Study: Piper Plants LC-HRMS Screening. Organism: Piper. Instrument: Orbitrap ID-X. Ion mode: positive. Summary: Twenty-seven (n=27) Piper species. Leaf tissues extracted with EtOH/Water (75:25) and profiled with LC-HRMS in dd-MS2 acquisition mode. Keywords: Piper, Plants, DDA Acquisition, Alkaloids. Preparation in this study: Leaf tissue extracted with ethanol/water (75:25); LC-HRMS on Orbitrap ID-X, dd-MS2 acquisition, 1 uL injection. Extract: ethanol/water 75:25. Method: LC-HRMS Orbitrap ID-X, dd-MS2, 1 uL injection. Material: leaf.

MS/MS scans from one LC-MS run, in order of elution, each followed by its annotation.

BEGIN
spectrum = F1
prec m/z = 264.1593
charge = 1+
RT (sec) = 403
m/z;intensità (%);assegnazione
72.0805;10.2;C4H10N+
86.0961;100.0;C5H12N+
126.0912;3.5;
137.0596;46.3;C8H9O2+
151.0389;4.4;C8H7O3+
END
Ion formula C15H22NO3+; adduct and structure open. Estimated probability 0.99.

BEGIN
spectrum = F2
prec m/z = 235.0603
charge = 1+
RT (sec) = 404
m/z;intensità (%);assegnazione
55.0177;3.8;
91.0540;7.0;C7H7+
93.0696;3.4;
95.0489;3.9;
103.0539;3.7;
106.0411;5.0;
121.0282;5.6;C7H5O2+
121.0646;7.0;C8H9O+
134.0361;6.3;
149.0596;5.1;C9H9O2+
162.0311;7.3;
177.0184;10.1;C9H5O4+
191.0339;4.3;C10H7O4+
192.0417;100.0;C10H8O4+•
220.0370;36.8;C11H8O5+•
END
Ion formula C12H11O5+; adduct and structure open. Estimated probability 0.99.

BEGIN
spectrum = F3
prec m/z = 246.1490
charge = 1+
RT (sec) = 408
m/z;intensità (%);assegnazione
55.0541;20.8;C4H7+
70.0650;12.8;C4H8N+
72.0806;100.0;C4H10N+
98.0599;47.3;C5H8NO+
105.0697;13.3;C8H9+
107.0490;54.5;C7H7O+
114.0912;3.9;
124.0757;14.5;C7H10NO+
133.0648;74.2;C9H9O+
140.1070;4.3;C8H14NO+
END
Ion formula C15H20NO2+; adduct and structure open. Estimated probability 0.98.

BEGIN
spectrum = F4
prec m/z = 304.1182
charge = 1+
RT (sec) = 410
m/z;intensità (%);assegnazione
68.0493;7.1;C4H6N+
96.0442;22.5;C5H6NO+
149.0597;3.4;
162.0312;4.2;
177.0548;4.8;C10H9O3+
190.0261;6.1;
192.0418;32.1;C10H8O4+•
205.0497;6.0;C11H9O4+
220.0369;100.0;C11H8O5+•
221.0450;6.2;C11H9O5+
226.8941;3.4;
233.0449;9.9;C12H9O5+
235.0605;57.0;C12H11O5+
END
Ion formula C16H18NO5+; adduct and structure open. Estimated probability 0.96.

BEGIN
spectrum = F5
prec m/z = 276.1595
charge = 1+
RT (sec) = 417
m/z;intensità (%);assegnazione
70.0647;5.0;C4H8N+
72.0804;25.0;C4H10N+
98.0597;19.0;C5H8NO+
124.0753;14.3;C7H10NO+
131.0488;10.3;C9H7O+
137.0594;100.0;C8H9O2+
140.1068;6.4;C8H14NO+
190.0258;4.3;
205.0495;8.6;
END
Ion C16H22NO3+, likely [M+H]+ of C16H21NO3; structure open. Class: Phenols. Estimated probability 0.92.
Structure candidates for C16H21NO3 [M+H]+, most likely first: COc1cc(CCC=CC(=O)N2CCCC2)ccc1O (in silico): 11% | none of these: 89%

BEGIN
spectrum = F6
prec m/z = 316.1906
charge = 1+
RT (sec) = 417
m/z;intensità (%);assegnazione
70.0648;16.5;C4H8N+
72.0805;44.7;C4H10N+
93.0695;5.1;C7H9+
98.0597;100.0;C5H8NO+
107.0488;94.2;C7H7O+
114.0914;3.9;
121.0647;3.1;
124.0755;5.0;C7H10NO+
126.0915;3.1;
133.0646;14.0;C9H9O+
136.0392;5.5;C7H6NO2+
137.0831;3.1;
140.1069;4.1;C8H14NO+
145.0649;3.2;
147.0802;3.3;
152.1068;5.0;C9H14NO+
157.0647;6.5;C11H9O+
159.0801;14.1;C11H11O+
164.1071;3.3;
185.0960;13.6;C13H13O+
192.1381;19.5;C12H18NO+
199.1114;4.6;C14H15O+
END
Ion C19H26NO3+, likely [M+H]+ of C19H25NO3; structure open. Estimated probability 0.84.

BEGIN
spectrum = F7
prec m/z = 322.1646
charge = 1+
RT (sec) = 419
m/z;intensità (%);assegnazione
69.0696;11.0;C5H9+
72.0806;10.0;C4H10N+
84.0806;5.5;C5H10N+
86.0962;8.3;C5H12N+
98.0598;6.5;C5H8NO+
112.0755;18.0;C6H10NO+
137.0596;8.5;C8H9O2+
162.0311;3.4;
177.0548;9.9;C10H9O3+
204.0419;4.9;
205.0497;12.8;C11H9O4+
207.0290;12.2;C10H7O5+
220.0369;4.5;
222.0527;49.0;C11H10O5+•
235.0611;3.3;
237.0762;100.0;C12H13O5+
END
Ion C17H24NO5+, likely [M+H]+ of C17H23NO5; structure open. Class: Cinnamic acids and derivatives. Estimated probability 0.95.

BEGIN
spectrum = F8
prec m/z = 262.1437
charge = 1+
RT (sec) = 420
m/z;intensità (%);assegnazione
55.0542;6.8;C4H7+
72.0806;4.0;C4H10N+
98.0599;10.3;C5H8NO+
148.0518;3.4;
163.0753;17.9;C10H11O2+
191.0701;100.0;C11H11O3+
END
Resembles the [M+H]+ spectrum of Piperlotine A (COc1ccc(C=CC(=O)N2CCCC2)cc1, m/z 232.1332); the precursor differs by +CH2O. (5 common, 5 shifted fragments) Likely C15H19NO3, observed as [M+H]+.

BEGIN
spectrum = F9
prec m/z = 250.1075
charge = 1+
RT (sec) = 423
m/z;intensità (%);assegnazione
72.0444;100.0;C3H6NO+
119.0493;7.9;C8H7O+
147.0441;10.1;C9H7O2+
162.0312;19.8;C9H6O3+•
175.0392;12.2;C10H7O3+
190.0260;58.3;C10H6O4+•
205.0496;52.6;C11H9O4+
END
Ion C13H16NO4+, likely [M+H]+ of C13H15NO4; structure open. Estimated probability 1.00.
Structure candidates for C13H15NO4 [M+H]+, most likely first: COc1cc2c(cc1C=CC(=O)N(C)C)OCO2 (in silico): 17% | none of these: 83%

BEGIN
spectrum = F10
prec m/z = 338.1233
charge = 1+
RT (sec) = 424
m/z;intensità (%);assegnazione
69.0698;28.6;C5H9+
70.0651;8.6;C4H8N+
72.0807;7.0;C4H10N+
84.0807;19.6;C5H10N+
86.0963;11.2;C5H12N+
98.0600;57.1;C5H8NO+
112.0756;100.0;C6H10NO+
121.0283;3.6;
135.0440;4.0;
137.0597;5.7;C8H9O2+
149.0234;12.1;C8H5O3+
162.0913;6.2;C10H12NO+
163.0388;5.0;C9H7O3+
179.0339;11.4;C9H7O4+
180.0417;6.8;
190.0862;28.7;C11H12NO2+
194.1175;5.1;C11H16NO2+
207.0289;12.6;C10H7O5+
222.1126;14.1;C12H16NO3+
235.0600;3.5;
250.1073;13.3;C13H16NO4+
278.1024;8.3;C14H16NO5+
END
Ion formula C16H20NO7+; adduct and structure open. Estimated probability 0.97.

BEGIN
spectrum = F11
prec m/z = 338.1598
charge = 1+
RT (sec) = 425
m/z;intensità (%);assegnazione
69.0696;30.4;C5H9+
84.0806;12.4;C5H10N+
86.0962;10.9;C5H12N+
98.0598;3.9;
112.0755;100.0;C6H10NO+
137.0597;4.6;C8H9O2+
149.0233;6.8;C8H5O3+
163.0390;3.7;
179.0342;5.0;C9H7O4+
220.1338;3.3;
222.1130;13.1;C12H16NO3+
250.1080;12.6;
END
Ion C17H24NO6+, likely [M+H]+ of C17H23NO6; structure open. Estimated probability 0.91.

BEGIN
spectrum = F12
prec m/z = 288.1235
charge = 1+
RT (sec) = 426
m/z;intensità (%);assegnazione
82.0288;4.9;C4H4NO+
82.0651;4.9;C5H8N+
91.0541;3.4;
110.0601;14.0;C6H8NO+
119.0494;10.4;C8H7O+
147.0442;11.9;C9H7O2+
162.0313;39.2;C9H6O3+•
175.0391;14.9;C10H7O3+
190.0262;100.0;C10H6O4+•
205.0498;81.1;C11H9O4+
END
Ion formula probably C16H18NO4+. This ion alone may not settle the call. Estimated probability 0.80.

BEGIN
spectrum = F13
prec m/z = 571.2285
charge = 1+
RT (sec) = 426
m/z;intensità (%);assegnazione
98.0600;18.8;C5H8NO+
152.0706;8.1;C8H10NO2+
165.0549;3.3;
205.0497;53.3;C11H9O4+
231.0656;5.8;C13H11O4+
260.0919;4.5;C14H14NO4+
276.1234;100.0;C15H18NO4+
296.1131;11.3;C14H18NO6+
END
Ion formula C29H35N2O10+; adduct and structure open. Class: Benzodioxoles. Estimated probability 0.93.

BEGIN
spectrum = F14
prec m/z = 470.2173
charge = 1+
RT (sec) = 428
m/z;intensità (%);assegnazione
70.0649;65.8;C4H8N+
72.0805;19.7;C4H10N+
98.0598;100.0;C5H8NO+
165.0547;8.2;C9H9O3+
167.0721;6.5;
203.0702;8.7;C12H11O3+
205.0513;6.7;
205.0858;16.5;C12H13O3+
END
Formula C26H31NO7 ([M+H]+), rings plus double bonds: 12. No structure assigned.

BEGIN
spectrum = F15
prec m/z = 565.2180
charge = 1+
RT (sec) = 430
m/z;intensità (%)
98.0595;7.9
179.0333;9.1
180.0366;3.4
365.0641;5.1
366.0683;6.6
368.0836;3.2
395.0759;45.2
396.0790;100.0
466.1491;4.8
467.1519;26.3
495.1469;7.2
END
Not annotated.

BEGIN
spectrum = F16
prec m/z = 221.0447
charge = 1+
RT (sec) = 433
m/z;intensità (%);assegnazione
67.0541;4.6;
77.0384;5.6;C6H5+
79.0540;15.9;
81.0698;8.4;
91.0541;6.1;C7H7+
93.0695;6.1;
95.0489;5.7;
95.0851;5.3;
105.0697;7.0;C8H9+
107.0489;100.0;C7H7O+
109.1013;6.0;
119.0848;6.9;
133.0279;7.7;C8H5O2+
135.0439;76.0;C8H7O2+
147.1170;4.6;
163.0387;40.7;C9H7O3+
165.0546;23.1;C9H9O3+
193.0468;5.9;
206.0202;11.2;C10H6O5+•
221.0440;4.7;C11H9O5+ (precursor)
END
Ion formula C11H9O5+; adduct and structure open. Estimated probability 1.00.

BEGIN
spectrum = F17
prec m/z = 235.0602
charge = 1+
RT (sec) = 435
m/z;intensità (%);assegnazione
55.0541;28.4;C4H7+
55.9342;11.5;
57.0699;11.4;
67.0540;7.9;C5H7+
81.0696;12.9;
83.0853;12.5;
91.0540;21.1;C7H7+
93.0697;26.6;
95.0854;21.2;
105.0336;10.3;C7H5O+
105.0697;25.2;C8H9+
107.0853;15.8;
109.0649;8.1;
109.1012;10.9;
119.0853;22.9;C9H11+
121.0646;10.2;C8H9O+
131.0856;13.1;
133.1013;10.4;
159.1170;17.4;
177.0183;10.5;C9H5O4+
192.0418;100.0;C10H8O4+•
220.0370;40.1;C11H8O5+•
END
Ion C12H11O5+, likely [M+H]+ of C12H10O5; structure open. Estimated probability 0.96.

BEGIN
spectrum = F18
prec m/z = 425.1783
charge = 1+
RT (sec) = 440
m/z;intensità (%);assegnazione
73.0405;5.6;
81.0700;21.5;C6H9+
141.8573;6.1;
199.1147;6.1;
203.0539;7.5;C8H11O6+
245.0636;13.0;C8H14NaO7+
289.0553;100.0;C11H13O9+
357.0366;5.7;
END
Ion C19H30NaO9+, likely [M+Na]+ of C19H30O9; structure open. Estimated probability 0.95.
Structure candidates for C19H30O9 [M+Na]+, most likely first: C=CC(C)(CCC=C(C)C)OC1OC(COC(=O)CC(=O)O)C(O)C(O)C1O: 22% | CC(C)=CCCC(C)=CCOC1OC(COC(=O)CC(=O)O)C(O)C(O)C1O: 8% | none of these: 70%

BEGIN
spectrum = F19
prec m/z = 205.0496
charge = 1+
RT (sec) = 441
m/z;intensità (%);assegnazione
55.9341;13.8;
65.0383;7.0;C5H5+
76.0304;6.3;
89.0381;7.2;C7H5+
90.9474;3.2;
91.0539;100.0;C7H7+
95.0487;3.3;
104.0253;7.9;
119.0489;90.4;C8H7O+
128.9504;3.6;
132.0203;10.1;
147.0439;39.0;C9H7O2+
160.0153;5.1;
162.0311;25.8;C9H6O3+•
175.0391;4.8;C10H7O3+
177.0547;5.8;C10H9O3+
190.0260;5.8;
END
Level 3: related to the [M+H-H2O]+ ion of Sinapic acid, COc1cc(C=CC(=O)O)cc(OC)c1O, with -H2 (-2.0157 Da). 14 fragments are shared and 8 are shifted. Ion formula C11H9O4+. Treat the relationship as a lead only.

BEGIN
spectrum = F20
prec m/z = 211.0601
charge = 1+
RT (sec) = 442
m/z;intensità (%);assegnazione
65.0383;25.3;C5H5+
67.0542;8.8;C5H7+
82.0410;5.7;
93.0336;8.0;C6H5O+
95.0125;12.4;C5H3O2+
95.0489;56.2;C6H7O+
97.0641;5.3;C6H9O+
105.0703;5.0;C8H9+
110.0360;28.4;C6H6O2+•
111.0440;12.5;C6H7O2+
123.0440;11.2;C7H7O2+
125.0596;100.0;C7H9O2+
150.0310;6.5;
153.0188;9.2;C7H5O4+
153.0546;47.1;C8H9O3+
168.0420;28.2;C8H8O4+•
196.0370;8.2;
END
Ion C10H11O5+, likely [M+H]+ of C10H10O5; structure open. Estimated probability 0.92.
Structure candidates for C10H10O5 [M+H]+, most likely first: 4,7-dimethoxy-1,3-benzodioxole-5-carbaldehyde, COc1cc(C=O)c(OC)c2c1OCO2: 21% | 4,6-dimethoxy-1,3-benzodioxole-5-carbaldehyde, COc1cc2c(c(OC)c1C=O)OCO2: 8% | 5,6-dimethoxy-1,3-benzodioxole-4-carbaldehyde, COc1cc2c(c(C=O)c1OC)OCO2: 3% | none of these: 68%

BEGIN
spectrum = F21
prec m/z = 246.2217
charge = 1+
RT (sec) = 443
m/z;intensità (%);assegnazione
69.0696;14.3;C5H9+
81.0696;27.1;C6H9+
93.0696;21.5;C7H9+
95.0853;24.7;C7H11+
105.0697;31.6;C8H9+
107.0853;24.9;C8H11+
108.0806;90.0;C7H10N+
110.0963;27.2;C7H12N+
119.0853;22.7;C9H11+
121.1012;13.8;C9H13+
128.9506;18.1;
131.0857;15.1;C10H11+
133.1012;22.8;C10H13+
145.1011;25.7;C11H13+
147.1168;27.0;C11H15+
152.1436;23.7;C10H18N+
159.1170;18.3;C12H15+
173.1328;12.6;C13H17+
189.1638;19.1;C14H21+
203.1671;14.5;C14H21N+•
204.1753;12.7;
246.2222;100.0;C17H28N+ (precursor)
END
Ion formula C17H28N+; adduct and structure open. Estimated probability 0.99.

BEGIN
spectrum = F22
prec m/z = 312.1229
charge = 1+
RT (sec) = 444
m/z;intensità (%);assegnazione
93.0695;6.2;C7H9+
117.0334;10.4;C8H5O+
121.0646;85.5;C8H9O+
137.9873;4.4;
145.0283;39.8;C9H5O2+
163.0390;17.5;C9H7O3+
175.0391;100.0;C10H7O3+
243.8854;4.7;
END
Ion formula C18H18NO4+; adduct and structure open. Estimated probability 1.00.

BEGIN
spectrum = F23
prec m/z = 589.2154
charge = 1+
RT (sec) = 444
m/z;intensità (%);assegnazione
98.0599;5.2;C5H8NO+
245.1254;26.1;C12H18N2NaO2+
299.0761;10.3;C13H15O8+
308.0885;5.1;C16H15NNaO4+
322.1044;13.8;C17H17NNaO4+
360.0602;6.7;
379.0813;6.2;C21H15O7+
387.0491;5.8;
407.1578;9.6;
419.1573;27.2;C22H24N2NaO5+
428.1113;5.2;
450.1538;13.0;C25H24NO7+
458.1198;68.9;C24H21NNaO7+
474.1518;8.2;C25H25NNaO7+
476.1304;54.7;C24H23NNaO8+
486.1147;73.7;C25H21NNaO8+
500.1269;5.1;
557.1891;9.0;C29H30N2NaO8+
559.2018;21.6;C29H32N2NaO8+
571.2029;32.4;C30H32N2NaO8+
574.1882;7.0;
589.2143;100.0;C30H34N2NaO9+ (precursor)
END
The ion is best explained as C30H34N2NaO9+.

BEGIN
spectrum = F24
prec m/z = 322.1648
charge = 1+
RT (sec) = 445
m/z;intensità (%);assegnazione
69.0698;6.2;C5H9+
70.0650;11.4;C4H8N+
72.0806;32.6;C4H10N+
84.0807;3.5;
86.0963;4.1;C5H12N+
98.0599;22.5;C5H8NO+
112.0755;9.2;C6H10NO+
133.0647;8.0;C9H9O+
135.0440;3.3;
161.0596;28.7;C10H9O2+
165.0545;100.0;C9H9O3+
177.0547;6.1;C10H9O3+
191.0702;13.2;C11H11O3+
205.0495;6.8;C11H9O4+
207.0288;8.0;C10H7O5+
222.0523;29.6;C11H10O5+•
237.0757;54.4;C12H13O5+
END
Ion C17H24NO5+, likely [M+H]+ of C17H23NO5; structure open. Estimated probability 0.94.

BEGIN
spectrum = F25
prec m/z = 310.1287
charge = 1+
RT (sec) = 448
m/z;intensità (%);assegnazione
70.0651;40.4;C4H8N+
72.0807;84.4;C4H10N+
79.0179;20.5;C5H3O+
98.0600;68.0;C5H8NO+
125.0233;89.5;C6H5O3+
139.0391;28.7;C7H7O3+
150.0915;22.7;C9H12NO+
151.0027;100.0;
153.0547;32.6;C8H9O3+
155.0339;8.5;C7H7O4+
176.0708;6.9;C10H10NO2+
177.0788;11.8;C10H11NO2+•
178.0865;21.2;C10H12NO2+
183.0290;50.2;C8H7O5+
194.0813;74.3;C10H12NO3+
204.0656;8.1;C11H10NO3+
205.0735;19.1;C11H11NO3+•
208.0970;58.9;C11H14NO3+
211.0603;30.5;C10H11O5+
222.0762;30.1;C11H12NO4+
222.1128;89.7;C12H16NO3+
250.1074;39.7;C13H16NO4+
END
Ion C15H20NO6+, likely [M+H]+ of C15H19NO6; structure open. Estimated probability 0.92.
